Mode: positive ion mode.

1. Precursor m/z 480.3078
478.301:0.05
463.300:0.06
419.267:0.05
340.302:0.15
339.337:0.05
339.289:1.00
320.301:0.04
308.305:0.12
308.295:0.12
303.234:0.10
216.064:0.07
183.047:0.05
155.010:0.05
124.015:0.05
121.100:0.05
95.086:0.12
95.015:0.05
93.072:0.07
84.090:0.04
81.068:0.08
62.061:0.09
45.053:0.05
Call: [M+H]+ of LPE 18:1, C23H46NO7P (rule-based lipid annotation). Retention 572 s.
Peak formulas, by exact mass: 62.061 C2H8NO+ | 95.086 C7H11+ | 124.015 C2H7NO3P+ | 155.010 C3H8O5P+ | 216.064 C5H15NO6P+ | 308.295 C20H38NO+ | 339.289 C21H39O3+

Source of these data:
Sample origin: Dictyotales
Acquired on: UHPLC-ESI-MS qTof
Preparation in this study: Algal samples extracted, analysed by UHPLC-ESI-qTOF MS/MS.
Study design: Metabolomic profiles of a worldwide collection of brown algae of the order Dictyotales were acquired to link chemistry to phylogeny and environment. Runs are individual algal specimens plus methanol blanks.
Project: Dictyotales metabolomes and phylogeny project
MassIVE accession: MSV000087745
